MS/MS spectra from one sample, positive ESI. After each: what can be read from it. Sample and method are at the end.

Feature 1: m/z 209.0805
+++ (>50%) | 177.0546 [C10H9O3+ loss of CH4O],209.0804 [precursor]
++ (10-50%) | 149.0599 [C9H9O2+ loss of C2H4O2],121.0648 [C8H9O+ loss of C3H4O3],191.0707 [C11H11O3+ loss of H2O],203.9378
+ (<10%) | 113.9642,131.0497 [C9H7O+ loss of C2H6O3],190.1227,186.9654
Assignment: Composition C11H13O4+; not identified further. Observed at 0.4 min.

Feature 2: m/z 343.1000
+++ (>50%) | 343.0995 [precursor],281.0992 [C12H18NaO6+ loss of CH2O3]
++ (10-50%) | 297.0944 [C12H18NaO7+ loss of CH2O2],163.0368 [C7H8NaO3+ loss of C6H12O6],325.0896 [C13H18NaO8+ loss of H2O],185.0428 [C6H10NaO5+ loss of C7H10O4]
+ (<10%) | 181.0473 [C7H10NaO4+ loss of C6H10O5],203.0532 [C6H12NaO6+ loss of C7H8O3],85.0291 [C4H5O2+],298.0990
Assignment: Likely formula C13H20O9 ([M+Na]+, ion C13H20NaO9+). Observed at 0.4 min.

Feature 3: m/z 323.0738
+++ (>50%) | 323.0737 [precursor],185.0421 [C6H10NaO5+ loss of C7H6O3]
++ (10-50%) | 161.0208 [C7H6NaO3+ loss of C6H10O5]
+ (<10%) | 186.0456,204.0594,256.2186,156.9529,106.9705,107.1015,100.0925
Assignment: Likely formula C13H16O8 ([M+Na]+, ion C13H16NaO8+). Observed at 0.6 min.
Possible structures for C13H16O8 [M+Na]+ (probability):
  1-(4-Hydroxybenzoyl)glucose, O=C(OC1OC(CO)C(O)C(O)C1O)c1ccc(O)cc1 0.04
  Benzoic acid + 1O, O-Hex, O=C(O)c1ccccc1OC1OC(CO)C(O)C(O)C1O 0.04
  glucosyl salicylate, O=C(OC1OC(CO)C(O)C(O)C1O)c1ccccc1O 0.03
  other 0.89

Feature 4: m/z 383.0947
+++ (>50%) | 383.0943 [precursor]
++ (10-50%) | 185.0422 [C6H10NaO5+ loss of C9H10O5],221.0423 [C9H10NaO5+ loss of C6H10O5]
+ (<10%) | 275.8022,170.0311,127.9250,106.8745,88.9457,116.0716,59.0216
Assignment: Composition C15H20NaO10+; not identified further. Observed at 0.8 min.
Possible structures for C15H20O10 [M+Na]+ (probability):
  Benzoic acid + 1O, 2MeO, O-Hex, COc1cc(C(=O)OC2OC(CO)C(O)C(O)C2O)cc(OC)c1O 0.12
  COc1cc(C(=O)O)cc(CO)c1OC1OC(CO)C(O)C(O)C1O 0.09
  Glucosyringic acid, COc1cc(C(=O)O)cc(OC)c1OC1OC(CO)C(O)C(O)C1O 0.08
  COc1cc(C(=O)OC2OC(CO)C(O)C(O)C2O)cc(O)c1OC 0.05
  other 0.66

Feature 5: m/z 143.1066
+++ (>50%) | 71.0499 [C4H7O+ loss of C4H8O],120.0238,84.9603,85.0654 [C5H9O+ loss of C3H6O]
++ (10-50%) | 107.0860 [C8H11+ loss of 2 H2O],125.0962 [C8H13O+ loss of H2O],56.9656,97.1016 [C7H13+ loss of CH2O2],97.0078,102.9708
Assignment: Composition C8H15O2+; not identified further. Observed at 0.8 min.

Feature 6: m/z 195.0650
+++ (>50%) | 135.0442 [C8H7O2+ loss of C2H4O2],165.0547 [C9H9O3+ loss of CH2O],107.0495 [C7H7O+ loss of C3H4O3]
++ (10-50%) | 58.0658,153.0549 [C8H9O3+ loss of C2H2O],177.0549 [C10H9O3+ loss of H2O],195.0656 [precursor],133.0284 [C8H5O2+ loss of C2H6O2],163.0389 [C9H7O3+ loss of CH4O],150.0309 [C8H6O3+•]
Assignment: Likely formula C10H10O4 ([M+H]+, ion C10H11O4+). Observed at 0.8 min.

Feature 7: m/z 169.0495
+++ (>50%) | 141.0545 [C7H9O3+ loss of CO],169.0494 [precursor]
++ (10-50%) | 109.0286 [C6H5O2+ loss of C2H4O2],126.0312 [C6H6O3+•]
+ (<10%) | 81.0340 [C5H5O+ loss of C3H4O3],123.0803,111.0443 [C6H7O2+ loss of C2H2O2],154.0259,142.0582,95.0860
Assignment: Composition C8H9O4+; not identified further. Observed at 1.5 min.

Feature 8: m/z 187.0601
+++ (>50%) | 155.0338 [C7H7O4+ loss of CH4O]
++ (10-50%) | 127.0389 [C6H7O3+ loss of C2H4O2],141.0544 [C7H9O3+ loss of CH2O2]
+ (<10%) | 84.9601,109.0292 [C6H5O2+ loss of C2H6O3],163.0228,56.9654,85.0292 [C4H5O2+ loss of C4H6O3],147.8666,55.9349
Assignment: Likely formula C8H10O5 ([M+H]+, ion C8H11O5+). Observed at 1.7 min.
Possible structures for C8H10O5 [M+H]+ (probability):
  5,6-dimethoxybenzene-1,2,4-triol, COc1c(O)cc(O)c(O)c1OC 0.08
  3,6-dimethoxybenzene-1,2,4-triol, COc1cc(O)c(OC)c(O)c1O (in silico) 0.07
  2,4-dimethoxybenzene-1,3,5-triol, COc1c(O)cc(O)c(OC)c1O 0.04
  4R-Talactone B, COC(=O)CC1=C(O)C(=O)OC1C 0.04
  other 0.77

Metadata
Instrument: Q Exactive
Run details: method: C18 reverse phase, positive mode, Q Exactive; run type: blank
Data set: ONR Primary - Stool and Plasma
